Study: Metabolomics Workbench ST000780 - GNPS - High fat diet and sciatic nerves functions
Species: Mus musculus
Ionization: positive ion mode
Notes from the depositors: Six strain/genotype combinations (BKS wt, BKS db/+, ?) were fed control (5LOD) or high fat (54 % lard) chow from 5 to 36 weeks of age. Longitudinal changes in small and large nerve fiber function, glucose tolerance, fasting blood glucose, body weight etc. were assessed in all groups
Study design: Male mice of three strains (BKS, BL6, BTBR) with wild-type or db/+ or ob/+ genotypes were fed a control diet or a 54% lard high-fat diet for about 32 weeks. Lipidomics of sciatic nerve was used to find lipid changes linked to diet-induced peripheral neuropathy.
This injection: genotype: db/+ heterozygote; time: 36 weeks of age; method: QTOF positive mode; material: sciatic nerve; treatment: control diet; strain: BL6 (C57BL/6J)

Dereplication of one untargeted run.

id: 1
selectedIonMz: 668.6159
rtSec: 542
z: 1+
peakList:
- [633.578, 100, "C41H77O4+ loss of H2O + NH3"]
- [668.612, 22]
- [369.335, 18, "C23H45O3+"]
- [339.288, 15, "C21H39O3+"]
- [397.369, 4, "C25H49O3+"]
- [651.585, 4]
- [311.260, 3]
- [341.306, 2]
ID: Likely formula C41H78O5 ([M+NH4]+, ion C41H82NO5+). Class: Glycerolipids.

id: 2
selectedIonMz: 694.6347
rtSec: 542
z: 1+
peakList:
- [659.593, 100]
- [579.533, 99, "C37H71O4+"]
- [694.630, 52, "C43H84NO5+ (precursor)"]
- [395.351, 35, "C25H47O3+"]
- [339.290, 30, "C21H39O3+"]
- [397.365, 11]
- [677.604, 9]
- [337.273, 8, "C21H37O3+"]
- [393.337, 5, "C25H45O3+"]
- [311.260, 4, "C19H35O3+"]
- [341.308, 4]
- [423.384, 4]
- [577.705, 2]
ID: diacylglycerol; DG 18:1_22:1; C43H80O5; [M+NH4]+.

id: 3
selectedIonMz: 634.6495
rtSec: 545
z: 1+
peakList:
- [634.647, 100, "C42H84NO2+ (precursor)"]
- [616.637, 32, "C42H82NO+ loss of H2O"]
- [266.284, 24, "C18H36N+"]
- [368.388, 9, "C24H50NO+"]
- [284.295, 5, "C18H38NO+"]
- [632.617, 1]
ID: Composition C42H84NO2+; not identified further.

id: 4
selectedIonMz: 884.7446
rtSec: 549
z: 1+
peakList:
- [873.710, 100]
- [184.074, 81, "C5H15NO4P+"]
- [872.707, 62]
- [874.711, 54]
- [836.616, 12]
- [835.617, 8]
- [712.624, 7]
- [866.742, 7, "C52H101NO6P+ loss of H2O"]
- [711.619, 4]
- [837.619, 4]
- [504.345, 4]
- [881.858, 3]
- [713.630, 3]
ID: ether phosphatidylcholine; PC O-44:2; C52H102NO7P; [M+H]+.

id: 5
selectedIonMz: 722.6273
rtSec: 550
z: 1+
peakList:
- [722.624, 100, "C44H84NO6+ (precursor)"]
- [423.346, 40, "C26H47O4+"]
- [603.533, 30, "C39H71O4+"]
- [549.487, 18, "C35H65O4+"]
- [589.519, 6, "C38H69O4+"]
- [409.331, 5, "C25H45O4+"]
- [449.359, 4]
- [425.360, 4, "C26H49O4+"]
- [437.362, 4, "C27H49O4+"]
- [607.557, 4]
- [451.379, 3, "C28H51O4+"]
- [617.551, 3, "C40H73O4+"]
- [421.330, 3, "C26H45O4+"]
- [313.273, 3, "C19H37O3+"]
- [265.250, 2]
- [435.350, 2, "C27H47O4+"]
- [575.513, 2]
- [311.251, 2]
ID: [M+NH4]+ of TG 41:2, C44H80O6 (rule-based lipid annotation). Sum composition; the individual chains are not resolved.

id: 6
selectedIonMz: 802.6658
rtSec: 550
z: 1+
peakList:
- [802.666, 100, "C46H93NO7P+ (precursor)"]
- [661.611, 20]
- [184.073, 16, "C5H15NO4P+"]
- [687.628, 12, "C45H83O4+"]
- [640.625, 8, "C40H82NO4+"]
- [784.654, 6, "C46H91NO6P+ loss of H2O"]
- [622.609, 6]
- [785.673, 2]
- [264.269, 1, "C18H34N+"]
- [59.062, 1]
- [659.506, 1, "C37H72O7P+"]
- [185.081, 1, "C9H13O4+"]
- [604.598, 1]
- [265.273, 1]
- [785.615, 1]
- [744.547, 1]
- [621.592, 1]
- [800.050, 1]
ID: Lipid: PC O-38:1 (C46H92NO7P, [M+H]+).

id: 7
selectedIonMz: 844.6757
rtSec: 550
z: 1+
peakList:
- [844.676, 100, "C48H95NO8P+ (precursor)"]
- [703.660, 29, "C46H87O4+"]
- [184.074, 20, "C5H15NO4P+"]
- [841.968, 2]
- [659.598, 1]
ID: Composition C48H95NO8P+; not identified further. Class: Glycerophospholipids.

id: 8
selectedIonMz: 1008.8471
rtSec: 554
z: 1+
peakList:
- [990.831, 100, "C60H112NO9+ loss of H2O"]
- [1008.841, 29, "C60H114NO10+ (precursor)"]
- [546.524, 13]
- [564.534, 11, "C36H70NO3+"]
- [264.270, 5, "C18H34N+"]
- [814.682, 2]
ID: Likely formula C60H113NO10 ([M+H]+, ion C60H114NO10+). Class: Sphingolipids.
Ranked candidates for C60H113NO10 [M+H]+: CCCCCCC=CCCCCCCCCCC(=O)OC1C(OCC(NC(=O)C(O)CCCCCCCCCCCCCCCC)C(O)C=CCCCCCCCCCCCCC)OC(CO)C(O)C1O, p=0.50; something else, p=0.50

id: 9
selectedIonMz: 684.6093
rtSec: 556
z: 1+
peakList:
- [684.613, 100, "C41H82NO6+ (precursor)"]
- [411.347, 73, "C25H47O4+"]
- [551.503, 41, "C35H67O4+"]
- [383.316, 39, "C23H43O4+"]
- [579.535, 15, "C37H71O4+"]
- [607.565, 9, "C39H75O4+ loss of C2H7NO2"]
- [341.305, 7, "C21H41O3+"]
- [667.586, 3, "C41H79O6+ loss of NH3"]
- [239.237, 2]
- [439.378, 2]
ID: triacylglycerol; TG 38:0; C41H78O6; [M+NH4]+.

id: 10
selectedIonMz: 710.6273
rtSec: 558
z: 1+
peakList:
- [710.625, 100, "C43H84NO6+ (precursor)"]
- [577.517, 86, "C37H69O4+"]
- [437.362, 82, "C27H49O4+"]
- [411.346, 62, "C25H47O4+"]
- [409.330, 19, "C25H45O4+"]
- [605.548, 17, "C39H73O4+"]
- [549.486, 5, "C35H65O4+"]
- [439.377, 5, "C27H51O4+"]
- [265.252, 3]
- [693.595, 2]
- [465.393, 2]
ID: [M+NH4]+ of TG 40:1, C43H80O6 (rule-based lipid annotation).

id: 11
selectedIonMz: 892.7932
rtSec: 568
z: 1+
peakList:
- [575.502, 100, "C37H67O4+"]
- [892.791, 70, "C55H106NO7+ (precursor)"]
- [857.757, 63, "C55H101O6+ loss of H2O + NH3"]
- [603.532, 61, "C39H71O4+"]
- [601.518, 46]
- [577.516, 37, "C37H69O4+"]
- [875.766, 24, "C55H103O7+ loss of NH3"]
- [619.523, 5]
- [593.506, 5]
- [833.598, 4]
- [839.742, 3]
- [709.607, 3]
- [573.485, 3]
ID: Likely formula C55H102O7 ([M+NH4]+, ion C55H106NO7+). Class: Glycerolipids.

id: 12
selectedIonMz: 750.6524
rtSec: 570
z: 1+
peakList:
- [750.660, 100, "C46H88NO6+ (precursor)"]
- [577.520, 36, "C37H69O4+"]
- [451.382, 13, "C28H51O4+"]
- [477.393, 12, "C30H53O4+"]
- [549.489, 11, "C35H65O4+"]
- [479.413, 8, "C30H55O4+"]
- [339.289, 8, "C21H39O3+"]
- [453.395, 7, "C28H53O4+"]
- [313.274, 6, "C19H37O3+"]
- [575.500, 6, "C37H67O4+"]
- [617.551, 5, "C40H73O4+"]
- [521.446, 4]
- [437.364, 3, "C27H49O4+"]
- [707.496, 3]
- [491.413, 3, "C31H55O4+"]
- [507.439, 3, "C32H59O4+"]
- [505.429, 3, "C32H57O4+"]
- [563.502, 2, "C36H67O4+"]
ID: Likely formula C46H84O6 ([M+NH4]+, ion C46H88NO6+). Class: Glycerolipids.

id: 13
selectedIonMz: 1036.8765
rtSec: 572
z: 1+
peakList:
- [1018.860, 100, "C62H116NO9+ loss of H2O"]
- [1036.869, 28, "C62H118NO10+ (precursor)"]
- [574.555, 14, "C38H72NO2+"]
- [592.566, 12, "C38H74NO3+"]
- [264.270, 5, "C18H34N+"]
- [576.566, 2]
ID: Likely formula C62H117NO10 ([M+H]+, ion C62H118NO10+). Class: Sphingolipids.
Ranked candidates for C62H117NO10 [M+H]+: CCCCCCC=CCCCCCCCCCC(=O)OC1C(OCC(NC(=O)C(O)CCCCCCCCCCCCCCCCCC)C(O)C=CCCCCCCCCCCCCC)OC(CO)C(O)C1O, p=0.30; CCCCCCC=CCCCCCCCCCC(=O)OC1C(OCC(NC(=O)C(O)CCCCCCCCCCCCCCCCCCCC)C(O)C=CCCCCCCCCCCC)OC(CO)C(O)C1O, p=0.05; something else, p=0.65

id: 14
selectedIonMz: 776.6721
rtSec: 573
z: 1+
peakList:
- [776.673, 100, "C48H90NO6+ (precursor)"]
- [661.610, 14, "C43H81O4+"]
- [603.532, 12, "C39H71O4+"]
- [505.425, 11, "C32H57O4+"]
- [575.503, 11, "C37H67O4+"]
- [477.394, 11, "C30H53O4+"]
- [521.454, 7, "C33H61O4+"]
- [547.471, 7, "C35H63O4+"]
- [339.289, 7, "C21H39O3+"]
- [479.408, 7, "C30H55O4+"]
- [503.407, 5, "C32H55O4+"]
- [531.437, 4]
- [519.442, 4, "C33H59O4+"]
- [601.518, 4, "C39H69O4+"]
- [533.449, 3]
- [561.490, 3, "C36H65O4+"]
- [491.408, 3, "C31H55O4+"]
- [589.517, 3, "C38H69O4+"]
ID: Composition C48H90NO6+; not identified further. Class: Glycerolipids.

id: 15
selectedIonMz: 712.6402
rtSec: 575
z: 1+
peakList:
- [712.644, 100, "C43H86NO6+ (precursor)"]
- [439.378, 63, "C27H51O4+"]
- [579.533, 31, "C37H71O4+"]
- [411.345, 27, "C25H47O4+"]
- [551.502, 24, "C35H67O4+"]
- [677.627, 7]
- [467.408, 6, "C29H55O4+"]
- [523.469, 6, "C33H63O4+"]
- [495.440, 5, "C31H59O4+"]
- [607.564, 3, "C39H75O4+"]
- [341.299, 2]
- [383.313, 2]
- [239.237, 2]
- [412.380, 1]
- [340.296, 1]
ID: triacylglycerol; TG 40:0; C43H82O6; [M+NH4]+.

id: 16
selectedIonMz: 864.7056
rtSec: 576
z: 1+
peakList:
- [591.496, 100, "C37H67O5+"]
- [577.516, 50, "C37H69O4+"]
- [565.480, 43, "C35H65O5+"]
- [519.441, 31, "C33H59O4+"]
- [847.730, 21]
- [549.488, 13, "C35H65O4+"]
- [593.512, 9, "C37H69O5+"]
- [551.500, 7]
- [621.485, 6, "C41H65O4+"]
- [597.484, 4, "C39H65O4+"]
- [575.499, 4]
- [593.457, 4, "C39H61O4+"]
- [573.483, 4]
- [623.502, 4]
- [543.435, 3]
- [563.468, 3]
- [829.722, 3]
- [311.258, 2]
ID: Lipid: TG 52:8 (C55H90O6, [M+NH4]+).

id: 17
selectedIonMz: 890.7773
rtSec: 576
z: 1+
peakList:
- [890.771, 100]
- [591.496, 48, "C37H67O5+"]
- [617.511, 34, "C39H69O5+"]
- [577.518, 18, "C37H69O4+"]
- [873.750, 14]
- [575.500, 14, "C37H67O4+"]
- [603.532, 13, "C39H71O4+"]
- [619.527, 9]
- [593.510, 8]
- [545.457, 6]
- [872.704, 5]
- [886.721, 4]
- [647.499, 2]
- [589.480, 2, "C37H65O5+"]
- [184.074, 1]
- [571.471, 1]
- [279.232, 1, "C18H31O2+"]
ID: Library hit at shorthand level: TG 52:3;O | C55H100O7 | [M+NH4]+. Belongs to triacylglycerol.

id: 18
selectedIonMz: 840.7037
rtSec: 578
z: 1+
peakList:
- [840.703, 100, "C53H94NO6+ (precursor)"]
- [519.440, 24, "C33H59O4+"]
- [573.486, 21, "C37H65O4+"]
- [569.456, 14, "C37H61O4+"]
- [823.676, 13]
- [543.438, 9, "C35H59O4+"]
- [597.483, 8]
- [545.454, 4, "C35H61O4+"]
- [547.470, 3, "C35H63O4+"]
- [599.503, 3, "C39H67O4+"]
- [551.500, 2]
- [601.519, 2, "C39H69O4+"]
- [571.470, 2, "C37H63O4+"]
- [780.610, 2]
- [287.237, 2, "C20H31O+"]
- [805.665, 2]
- [311.259, 2, "C19H35O3+"]
- [595.472, 2, "C39H63O4+"]
ID: Composition C53H94NO6+; not identified further. Class: Glycerolipids.

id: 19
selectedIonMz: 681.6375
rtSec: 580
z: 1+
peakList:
- [663.627, 100, "C43H83O4+ loss of H2O"]
- [664.455, 18]
- [341.303, 9, "C21H41O3+"]
- [608.393, 7]
- [397.372, 6]
- [552.323, 5]
- [396.356, 4]
- [496.262, 4]
- [495.266, 3]
- [440.211, 3]
ID: Ion formula probably C43H85O5+.

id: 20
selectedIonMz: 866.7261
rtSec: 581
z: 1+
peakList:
- [866.717, 100, "C55H96NO6+ (precursor)"]
- [849.690, 13]
- [595.469, 12, "C39H63O4+"]
- [571.470, 12, "C37H63O4+"]
- [545.454, 10, "C35H61O4+"]
- [547.467, 9]
- [569.453, 7, "C37H61O4+"]
- [593.510, 6]
- [577.517, 5, "C37H69O4+"]
- [573.489, 5, "C37H65O4+"]
- [551.502, 4, "C35H67O4+"]
- [623.503, 3, "C41H67O4+"]
- [599.501, 3, "C39H67O4+"]
- [807.578, 2]
- [519.441, 2, "C33H59O4+"]
- [597.483, 2]
- [311.258, 1, "C19H35O3+"]
- [806.619, 1]
ID: Formula only (level 4): ion C55H96NO6+; adduct uncertain.
